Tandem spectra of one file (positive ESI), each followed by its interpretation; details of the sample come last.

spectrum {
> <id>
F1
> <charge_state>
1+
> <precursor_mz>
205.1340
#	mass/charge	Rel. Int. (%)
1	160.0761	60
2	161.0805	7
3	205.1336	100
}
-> Ion C12H17N2O+, likely [M+H]+ of C12H16N2O; structure open. Eluted at 52 s.
Peaks:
- m/z 160.0761 C10H10NO+
- m/z 205.1336 C12H17N2O+ precursor
Structure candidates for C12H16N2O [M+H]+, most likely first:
- Bufotenine, CN(C)CCc1c[nH]c2ccc(O)cc12 (28%)
- Psilocin, CN(C)CCc1c[nH]c2cccc(O)c12 (8%)
- not listed (64%)

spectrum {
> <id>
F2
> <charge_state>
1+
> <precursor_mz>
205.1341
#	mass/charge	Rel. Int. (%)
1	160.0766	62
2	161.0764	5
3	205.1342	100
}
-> Ion C12H17N2O+, likely [M+H]+ of C12H16N2O; structure open. Eluted at 53 s.
Peaks:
- m/z 160.0766 C10H10NO+
- m/z 205.1342 C12H17N2O+ precursor
Structure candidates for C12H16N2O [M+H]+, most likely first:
- Bufotenine, CN(C)CCc1c[nH]c2ccc(O)cc12 (28%)
- Psilocin, CN(C)CCc1c[nH]c2cccc(O)c12 (8%)
- not listed (64%)

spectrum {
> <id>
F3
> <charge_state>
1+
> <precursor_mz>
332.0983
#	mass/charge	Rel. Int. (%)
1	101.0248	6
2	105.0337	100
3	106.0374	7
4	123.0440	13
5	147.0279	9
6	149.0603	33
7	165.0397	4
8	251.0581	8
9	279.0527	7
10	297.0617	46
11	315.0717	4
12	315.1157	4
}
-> Ion C13H18NO9+, likely [M+NH4]+ of C13H14O9; structure open. Eluted at 69 s.
Peaks:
- m/z 105.0337 C7H5O+
- m/z 123.0440 C7H7O2+
- m/z 149.0603 C9H9O2+
- m/z 165.0397 C5H9O6+
- m/z 297.0617 C13H13O8+
- m/z 315.0717 C13H15O9+
Structure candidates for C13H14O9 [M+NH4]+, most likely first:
- 2-benzoyloxy-3,4,5-trihydroxyhexanedioic acid, O=C(OC(C(=O)O)C(O)C(O)C(O)C(=O)O)c1ccccc1 (50%)
- O=C(OC(C(O)C(=O)O)C(O)C(O)C(=O)O)c1ccccc1 (in silico) (4%)
- not listed (46%)

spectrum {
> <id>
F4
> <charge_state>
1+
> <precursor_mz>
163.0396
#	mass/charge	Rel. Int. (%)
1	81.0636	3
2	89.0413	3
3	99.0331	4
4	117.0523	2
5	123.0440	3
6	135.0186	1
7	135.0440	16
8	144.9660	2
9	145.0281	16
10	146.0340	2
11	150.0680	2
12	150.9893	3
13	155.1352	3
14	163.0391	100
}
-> Ion C9H7O3+, likely [M+H]+ of C9H6O3; structure open. Eluted at 71 s.
Peaks:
- m/z 135.0440 C8H7O2+
- m/z 145.0281 C9H5O2+
- m/z 163.0391 C9H7O3+ precursor
Structure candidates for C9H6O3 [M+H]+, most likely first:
- 3-hydroxycumarine, O=c1oc2ccccc2cc1O (9%)
- 3-(3,4-dioxocyclohexa-1,5-dien-1-yl)prop-2-enal, O=CC=CC1=CC(=O)C(=O)C=C1 (6%)
- 2,3-dihydroindene-1,6,7-trione, O=C1C=CC2=C(C(=O)CC2)C1=O (5%)
- not listed (80%)

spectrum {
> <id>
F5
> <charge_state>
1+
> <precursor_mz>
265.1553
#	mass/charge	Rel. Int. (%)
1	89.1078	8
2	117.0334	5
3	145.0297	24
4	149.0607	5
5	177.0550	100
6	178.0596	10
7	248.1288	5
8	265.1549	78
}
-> [M+H]+ of Feruloylputrescine (C14H20N2O3); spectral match. COc1cc(C=CC(=O)NCCCCN)ccc1O. Eluted at 80 s.
Peaks:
- m/z 89.1078 C4H13N2+ (*NCCCCN)
- m/z 117.0334 C8H5O+
- m/z 149.0607 C9H9O2+ (*C=Cc1ccc(O)c(OC)c1)
- m/z 177.0550 C10H9O3+ feruloyl acylium
- m/z 248.1288 C14H18NO3+
- m/z 265.1549 C14H21N2O3+ precursor

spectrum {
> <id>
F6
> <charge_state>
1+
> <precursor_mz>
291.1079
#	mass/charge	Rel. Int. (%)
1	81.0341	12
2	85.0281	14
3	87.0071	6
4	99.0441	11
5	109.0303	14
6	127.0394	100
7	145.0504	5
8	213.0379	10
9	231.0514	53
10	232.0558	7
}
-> Ion formula C12H19O8+; adduct and structure open. Class: Organooxygen compounds. Eluted at 82 s.
Peaks:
- m/z 81.0341 C5H5O+
- m/z 85.0281 C4H5O2+
- m/z 87.0071 C3H3O3+
- m/z 99.0441 C5H7O2+
- m/z 127.0394 C6H7O3+
- m/z 145.0504 C6H9O4+
Structure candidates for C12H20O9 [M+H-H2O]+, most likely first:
- CC(C)OC1OC(COC(=O)CC(=O)O)C(O)C(O)C1O (in silico) (18%)
- not listed (82%)

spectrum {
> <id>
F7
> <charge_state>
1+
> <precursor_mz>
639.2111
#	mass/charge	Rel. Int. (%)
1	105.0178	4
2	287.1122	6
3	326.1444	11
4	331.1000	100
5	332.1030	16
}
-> Ion C24H40NaO18+, likely [2M+Na]+ of C12H20O9; structure open. This ion alone may not settle the call. Eluted at 82 s.
Peaks:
- m/z 105.0178 C3H5O4+
- m/z 287.1122 C13H19O7+
- m/z 331.1000 C12H20NaO9+

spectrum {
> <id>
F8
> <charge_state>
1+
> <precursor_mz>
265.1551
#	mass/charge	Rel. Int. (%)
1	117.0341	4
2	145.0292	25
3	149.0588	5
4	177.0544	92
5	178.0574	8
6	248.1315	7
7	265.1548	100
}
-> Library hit: Feruloylputrescine; C14H20N2O3; [M+H]+; N(CCCCN)C(=O)C=Cc1ccc(O)c(OC)c1. Eluted at 83 s.
Peaks:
- m/z 117.0341 C8H5O+
- m/z 145.0292 C9H5O2+
- m/z 177.0544 C10H9O3+ feruloyl acylium
- m/z 265.1548 C14H21N2O3+ precursor

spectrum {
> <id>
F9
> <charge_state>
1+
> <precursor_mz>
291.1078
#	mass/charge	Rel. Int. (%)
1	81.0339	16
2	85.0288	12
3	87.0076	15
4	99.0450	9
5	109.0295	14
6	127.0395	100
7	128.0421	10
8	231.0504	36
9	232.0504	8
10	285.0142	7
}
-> Ion formula C12H19O8+; adduct and structure open. Eluted at 83 s.
Peaks:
- m/z 81.0339 C5H5O+
- m/z 85.0288 C4H5O2+
- m/z 87.0076 C3H3O3+
- m/z 99.0450 C5H7O2+
- m/z 109.0295 C6H5O2+
- m/z 127.0395 C6H7O3+
- m/z 231.0504 C9H11O7+
Structure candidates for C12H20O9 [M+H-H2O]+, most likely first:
- CC(C)OC1OC(COC(=O)CC(=O)O)C(O)C(O)C1O (in silico) (18%)
- not listed (82%)

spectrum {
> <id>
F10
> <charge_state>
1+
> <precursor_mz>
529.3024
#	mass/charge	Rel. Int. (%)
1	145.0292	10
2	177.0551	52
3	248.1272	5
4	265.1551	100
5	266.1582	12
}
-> Ion formula C28H41N4O6+; adduct and structure open. Class: Cinnamic acids and derivatives. Eluted at 90 s.
Peaks:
- m/z 145.0292 C9H5O2+
- m/z 177.0551 C10H9O3+
- m/z 265.1551 C14H21N2O3+

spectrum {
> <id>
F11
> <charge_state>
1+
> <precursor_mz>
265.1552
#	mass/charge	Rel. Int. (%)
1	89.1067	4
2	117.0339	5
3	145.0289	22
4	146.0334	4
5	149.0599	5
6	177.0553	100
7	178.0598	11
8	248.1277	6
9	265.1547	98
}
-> [M+H]+, C14H20N2O3, C(CN)CCNC(=O)C=Cc1ccc(O)c(OC)c1, Feruloylputrescine [level 2]. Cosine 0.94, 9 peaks. Eluted at 92 s.
Peaks:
- m/z 89.1067 C4H13N2+ (*NCCCCN)
- m/z 117.0339 C8H5O+
- m/z 145.0289 C9H5O2+
- m/z 149.0599 C9H9O2+ (*C=Cc1ccc(O)c(OC)c1)
- m/z 177.0553 C10H9O3+ feruloyl acylium
- m/z 248.1277 C14H18NO3+
- m/z 265.1547 C14H21N2O3+ precursor

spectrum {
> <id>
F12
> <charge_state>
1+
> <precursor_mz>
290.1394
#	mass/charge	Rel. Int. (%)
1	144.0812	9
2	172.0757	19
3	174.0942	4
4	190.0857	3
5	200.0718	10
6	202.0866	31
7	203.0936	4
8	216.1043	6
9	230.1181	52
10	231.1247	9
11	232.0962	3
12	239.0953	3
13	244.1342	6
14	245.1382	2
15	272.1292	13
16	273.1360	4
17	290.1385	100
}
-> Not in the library, but it fragments like Dubinidine (COc1c2c(nc3ccccc13)OC(C(C)(O)CO)C2) offset by +14.0157 = +CH2. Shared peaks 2, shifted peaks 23. So [M+H]+ of C16H19NO4. The formula is firmer than the structure. Eluted at 92 s.
Peaks:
- m/z 144.0812 C10H10N+
- m/z 172.0757 C11H10NO+
- m/z 190.0857 C11H12NO2+
- m/z 200.0718 C12H10NO2+
- m/z 202.0866 C12H12NO2+
- m/z 230.1181 C14H16NO2+
- m/z 231.1247 C14H17NO2+•
- m/z 232.0962 C13H14NO3+
- m/z 244.1342 C15H18NO2+
- m/z 272.1292 C16H18NO3+
- m/z 290.1385 C16H20NO4+ precursor

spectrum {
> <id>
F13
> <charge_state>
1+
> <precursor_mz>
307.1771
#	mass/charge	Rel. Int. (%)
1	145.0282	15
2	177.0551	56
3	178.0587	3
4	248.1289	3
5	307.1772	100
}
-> C15H22N4O3, seen as [M+H]+. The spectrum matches Feruloyl agmatine, COc1cc(C=CC(=O)NCCCCN=C(N)N)ccc1O (MSI level 2). Eluted at 107 s.
Peaks:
- m/z 145.0282 C9H5O2+
- m/z 177.0551 C10H9O3+ feruloyl acylium
- m/z 248.1289 C14H18NO3+ (*CCCCNC(=O)C=Cc1ccc(O)c(OC)c1)
- m/z 307.1772 C15H23N4O3+ precursor

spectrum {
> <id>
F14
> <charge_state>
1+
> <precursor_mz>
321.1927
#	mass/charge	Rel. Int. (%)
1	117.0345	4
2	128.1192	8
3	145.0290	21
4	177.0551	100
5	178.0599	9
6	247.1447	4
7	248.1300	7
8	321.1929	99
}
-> Ion C16H25N4O3+, likely [M+H]+ of C16H24N4O3; structure open. Eluted at 111 s.
Peaks:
- m/z 117.0345 C8H5O+
- m/z 128.1192 C6H14N3+
- m/z 145.0290 C9H5O2+
- m/z 177.0551 C10H9O3+
- m/z 247.1447 C14H19N2O2+
- m/z 321.1929 C16H25N4O3+ precursor
Structure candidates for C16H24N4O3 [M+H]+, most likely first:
- CN=C(N)NCCCCNC(=O)C=Cc1ccc(O)c(OC)c1 (in silico) (20%)
- not listed (80%)

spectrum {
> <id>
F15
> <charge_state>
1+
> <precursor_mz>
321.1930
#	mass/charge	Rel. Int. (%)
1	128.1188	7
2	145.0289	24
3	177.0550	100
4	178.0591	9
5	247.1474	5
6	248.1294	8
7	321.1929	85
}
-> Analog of Feruloyl agmatine (COc1cc(C=CC(=O)NCCCCN=C(N)N)ccc1O); mass difference +14.0157, +CH2. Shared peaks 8, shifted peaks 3. So [M+H]+ of C16H24N4O3. Most simply one more CH2 (methylated form or homolog), position undetermined. The scaffold is a hypothesis. Eluted at 112 s.
Peaks:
- m/z 128.1188 C6H14N3+
- m/z 145.0289 C9H5O2+
- m/z 177.0550 C10H9O3+
- m/z 248.1294 C14H18NO3+
- m/z 321.1929 C16H25N4O3+ precursor

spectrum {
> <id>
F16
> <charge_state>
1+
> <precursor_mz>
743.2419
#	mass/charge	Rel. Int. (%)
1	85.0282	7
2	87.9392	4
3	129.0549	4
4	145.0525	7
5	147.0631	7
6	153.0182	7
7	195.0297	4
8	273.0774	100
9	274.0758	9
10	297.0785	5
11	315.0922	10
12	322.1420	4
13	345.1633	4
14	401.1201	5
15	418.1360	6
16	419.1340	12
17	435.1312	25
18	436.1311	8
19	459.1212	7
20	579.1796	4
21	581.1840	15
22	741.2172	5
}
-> Ion C33H43O19+, likely [M+H]+ of C33H42O19; structure open. Class: Flavonoids. Eluted at 117 s.
Peaks:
- m/z 85.0282 C4H5O2+
- m/z 129.0549 C6H9O3+
- m/z 153.0182 C7H5O4+
- m/z 195.0297 C9H7O5+
- m/z 273.0774 C15H13O5+
- m/z 315.0922 C10H19O11+
- m/z 345.1633 C27H21+
- m/z 419.1340 C21H23O9+
- m/z 435.1312 C21H23O10+
- m/z 459.1212 C12H27O18+
- m/z 579.1796 C20H35O19+

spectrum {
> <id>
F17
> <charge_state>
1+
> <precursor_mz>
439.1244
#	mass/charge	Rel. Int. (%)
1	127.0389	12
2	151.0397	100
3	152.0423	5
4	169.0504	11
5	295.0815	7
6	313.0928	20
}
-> Ion C20H23O11+, likely [M+H]+ of C20H22O11; structure open. Class: Tannins. Eluted at 120 s.
Peaks:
- m/z 127.0389 C6H7O3+
- m/z 151.0397 C8H7O3+
- m/z 169.0504 C8H9O4+
- m/z 295.0815 C14H15O7+
- m/z 313.0928 C14H17O8+
Structure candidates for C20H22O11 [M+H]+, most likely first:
- COc1cc(C(=O)OCC2OC(Oc3cc(O)cc(O)c3)C(O)C(O)C2O)ccc1O (24%)
- COc1cc(C(=O)OCC2OC(Oc3c(C)occc3=O)C(O)C(O)C2O)ccc1O (in silico) (15%)
- not listed (61%)

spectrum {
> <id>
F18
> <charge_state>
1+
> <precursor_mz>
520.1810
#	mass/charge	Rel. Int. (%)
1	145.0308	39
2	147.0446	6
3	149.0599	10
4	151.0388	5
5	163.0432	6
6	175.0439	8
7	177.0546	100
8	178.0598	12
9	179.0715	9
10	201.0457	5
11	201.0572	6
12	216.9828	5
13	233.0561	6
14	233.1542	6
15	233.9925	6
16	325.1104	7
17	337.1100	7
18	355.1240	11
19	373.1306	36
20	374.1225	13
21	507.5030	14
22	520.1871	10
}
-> Ion C25H30NO11+, likely [M+H]+ of C25H29NO11; structure open. Eluted at 127 s.
Peaks:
- m/z 147.0446 C9H7O2+
- m/z 149.0599 C9H9O2+
- m/z 151.0388 C8H7O3+
- m/z 177.0546 C10H9O3+
- m/z 179.0715 C10H11O3+
- m/z 216.9828 C3H5O11+
- m/z 233.1542 C15H21O2+
- m/z 355.1240 C13H23O11+
- m/z 373.1306 C23H19NO4+•
- m/z 374.1225 C19H20NO7+
- m/z 520.1871 C25H30NO11+ precursor
Structure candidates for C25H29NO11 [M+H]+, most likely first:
- COc1cc(C(O)C(CO)Oc2ccc(C=CC(=O)NC(CCC(=O)O)C(=O)O)cc2OC)ccc1O (in silico) (21%)
- not listed (79%)

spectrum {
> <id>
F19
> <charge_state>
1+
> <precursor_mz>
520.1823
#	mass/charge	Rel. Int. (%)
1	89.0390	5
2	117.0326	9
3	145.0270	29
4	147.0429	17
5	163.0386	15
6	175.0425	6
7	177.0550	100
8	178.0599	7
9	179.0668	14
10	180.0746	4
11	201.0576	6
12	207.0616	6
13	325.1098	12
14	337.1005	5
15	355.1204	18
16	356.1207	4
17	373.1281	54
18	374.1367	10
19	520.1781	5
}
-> Ion C25H30NO11+, likely [M+H]+ of C25H29NO11; structure open. Class: Carboxylic acids and derivatives. Eluted at 130 s.
Peaks:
- m/z 89.0390 C7H5+
- m/z 163.0386 C9H7O3+
- m/z 177.0550 C10H9O3+
- m/z 325.1098 C22H15NO2+•
- m/z 355.1204 C23H17NO3+•
- m/z 356.1207 C12H22NO11+
- m/z 373.1281 C20H21O7+
- m/z 374.1367 C20H22O7+•
- m/z 520.1781 C25H30NO11+ precursor
Structure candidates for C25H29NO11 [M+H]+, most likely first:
- COc1cc(C(O)C(CO)Oc2ccc(C=CC(=O)NC(CCC(=O)O)C(=O)O)cc2OC)ccc1O (in silico) (21%)
- not listed (79%)

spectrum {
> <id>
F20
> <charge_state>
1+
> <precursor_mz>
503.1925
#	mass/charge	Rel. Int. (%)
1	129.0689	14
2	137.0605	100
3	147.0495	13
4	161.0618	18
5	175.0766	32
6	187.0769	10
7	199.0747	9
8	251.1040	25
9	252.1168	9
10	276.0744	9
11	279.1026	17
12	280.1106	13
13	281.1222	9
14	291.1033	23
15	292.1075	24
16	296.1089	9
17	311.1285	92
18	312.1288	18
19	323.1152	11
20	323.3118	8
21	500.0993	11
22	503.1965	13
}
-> Ion formula C26H31O10+; adduct and structure open. Eluted at 143 s.
Peaks:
- m/z 137.0605 C8H9O2+
- m/z 199.0747 C13H11O2+
- m/z 279.1026 C18H15O3+
- m/z 280.1106 C18H16O3+•
- m/z 281.1222 C11H21O8+
- m/z 291.1033 C19H15O3+
- m/z 311.1285 C19H19O4+
- m/z 503.1965 C26H31O10+ precursor
Structure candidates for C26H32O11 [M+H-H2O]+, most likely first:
- Dehydrodiconiferyl alcohol 4-O-beta-D-glucopyranoside, COc1cc(C2Oc3c(OC)cc(C=CCO)cc3C2CO)ccc1OC1OC(CO)C(O)C(O)C1O (30%)
- not listed (70%)

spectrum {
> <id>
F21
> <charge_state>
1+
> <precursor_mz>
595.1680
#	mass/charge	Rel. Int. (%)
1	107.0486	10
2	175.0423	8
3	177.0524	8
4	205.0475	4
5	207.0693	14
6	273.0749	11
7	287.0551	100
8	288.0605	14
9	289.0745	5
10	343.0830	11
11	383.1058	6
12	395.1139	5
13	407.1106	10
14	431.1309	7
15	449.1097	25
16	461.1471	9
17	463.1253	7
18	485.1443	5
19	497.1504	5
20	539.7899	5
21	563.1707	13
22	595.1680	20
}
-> Ion formula C27H31O15+; adduct and structure open. Class: Flavonoids. Eluted at 145 s.
Peaks:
- m/z 107.0486 C7H7O+
- m/z 273.0749 C15H13O5+
- m/z 287.0551 C15H11O6+
- m/z 343.0830 C18H15O7+
- m/z 395.1139 C22H19O7+
- m/z 449.1097 C21H21O11+
- m/z 461.1471 C23H25O10+
- m/z 463.1253 C22H23O11+
- m/z 485.1443 C25H25O10+
- m/z 595.1680 C27H31O15+ precursor

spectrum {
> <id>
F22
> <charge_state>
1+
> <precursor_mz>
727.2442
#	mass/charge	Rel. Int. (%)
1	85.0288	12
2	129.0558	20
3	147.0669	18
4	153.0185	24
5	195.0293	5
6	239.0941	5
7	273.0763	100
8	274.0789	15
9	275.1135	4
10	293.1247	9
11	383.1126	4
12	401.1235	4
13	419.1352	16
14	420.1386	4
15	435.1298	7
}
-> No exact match. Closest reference: Theaflavanoside II, CC1OC(OC2C(Oc3cc(O)c4c(c3)OC(c3ccc(O)cc3)CC4=O)OC(COC3OCC(O)C(O)C3O)C(O)C2O)C(O)C(O)C1O ([M+H]+ 713.2287), shifted by +14.0157 (+CH2). 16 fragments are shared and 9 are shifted. So [M+H]+ of C33H42O18. Likely change: one more CH2 (methylated form or homolog). The link is tentative. Eluted at 150 s.
Peaks:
- m/z 85.0288 C4H5O2+
- m/z 153.0185 C7H5O4+
- m/z 195.0293 C9H7O5+
- m/z 273.0763 C15H13O5+
- m/z 275.1135 C12H19O7+
- m/z 293.1247 C12H21O8+
- m/z 383.1126 C21H19O7+
- m/z 401.1235 C21H21O8+
- m/z 419.1352 C21H23O9+
- m/z 435.1298 C21H23O10+

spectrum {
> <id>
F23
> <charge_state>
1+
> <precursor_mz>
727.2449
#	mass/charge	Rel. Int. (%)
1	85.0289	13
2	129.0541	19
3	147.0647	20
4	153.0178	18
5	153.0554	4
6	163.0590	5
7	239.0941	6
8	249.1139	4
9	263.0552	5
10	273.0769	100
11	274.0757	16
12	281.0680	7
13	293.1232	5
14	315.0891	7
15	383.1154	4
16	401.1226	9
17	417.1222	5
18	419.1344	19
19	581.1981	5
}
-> Ion C33H43O18+, likely [M+H]+ of C33H42O18; structure open. Eluted at 153 s.
Peaks:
- m/z 85.0289 C4H5O2+
- m/z 129.0541 C6H9O3+
- m/z 147.0647 C6H11O4+
- m/z 153.0178 C7H5O4+
- m/z 153.0554 C8H9O3+
- m/z 263.0552 C13H11O6+
- m/z 273.0769 C15H13O5+
- m/z 293.1232 C12H21O8+
- m/z 401.1226 C21H21O8+
- m/z 419.1344 C21H23O9+
Structure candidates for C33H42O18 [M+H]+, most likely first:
- Naringin 6''-rhamnoside, CC1OC(OCC2OC(Oc3cc(O)c4c(c3)OC(c3ccc(O)cc3)CC4=O)C(OC3OC(C)C(O)C(O)C3O)C(O)C2O)C(O)C(O)C1O (16%)
- CC1OC(OC2C(OC3C(Oc4cc(O)c5c(c4)OC(c4ccc(O)cc4)CC5=O)OC(CO)C(O)C3O)OC(C)C(O)C2O)C(O)C(O)C1O (in silico) (4%)
- not listed (80%)

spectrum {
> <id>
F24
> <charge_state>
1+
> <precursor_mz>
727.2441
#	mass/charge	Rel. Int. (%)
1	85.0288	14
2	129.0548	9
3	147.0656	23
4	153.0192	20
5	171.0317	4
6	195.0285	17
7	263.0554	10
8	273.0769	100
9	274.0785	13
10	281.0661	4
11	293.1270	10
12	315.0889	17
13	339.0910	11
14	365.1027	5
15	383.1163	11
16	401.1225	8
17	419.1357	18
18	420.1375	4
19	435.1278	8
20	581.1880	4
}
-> Level 3: related to the [M+H]+ ion of Theaflavanoside II, CC1OC(OC2C(Oc3cc(O)c4c(c3)OC(c3ccc(O)cc3)CC4=O)OC(COC3OCC(O)C(O)C3O)C(O)C2O)C(O)C(O)C1O, with +CH2 (+14.0157 Da). (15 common, 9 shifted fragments) Likely C33H42O18, observed as [M+H]+. The scaffold is a hypothesis. Eluted at 162 s.
Peaks:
- m/z 85.0288 C4H5O2+
- m/z 129.0548 C6H9O3+
- m/z 147.0656 C6H11O4+
- m/z 153.0192 C7H5O4+
- m/z 195.0285 C9H7O5+
- m/z 273.0769 C15H13O5+
- m/z 281.0661 C13H13O7+
- m/z 401.1225 C21H21O8+
- m/z 419.1357 C21H23O9+
- m/z 435.1278 C21H23O10+

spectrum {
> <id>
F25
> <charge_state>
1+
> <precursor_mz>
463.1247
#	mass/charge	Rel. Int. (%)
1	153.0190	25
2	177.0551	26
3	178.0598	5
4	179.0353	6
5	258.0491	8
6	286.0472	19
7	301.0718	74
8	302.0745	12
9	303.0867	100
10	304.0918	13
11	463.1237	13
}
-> Ion formula C22H23O11+; adduct and structure open. Eluted at 175 s.
Peaks:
- m/z 153.0190 C7H5O4+
- m/z 177.0551 C10H9O3+
- m/z 286.0472 C15H10O6+•
- m/z 301.0718 C16H13O6+
- m/z 303.0867 C16H15O6+
- m/z 463.1237 C22H23O11+ precursor

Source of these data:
Sample origin: Citrus sinensis
Mass spectrometer: maXis 4G
Preparation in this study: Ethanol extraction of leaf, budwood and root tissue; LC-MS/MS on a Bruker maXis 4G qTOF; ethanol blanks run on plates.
Sample: strain: Ruby Red scion; setting: orchard grove; material: Budwood; disease rating: 2; health: Survivor; genotype: rootstock 897 (Cleo x Flying Dragon Trifoliate); extract: ethanol
Data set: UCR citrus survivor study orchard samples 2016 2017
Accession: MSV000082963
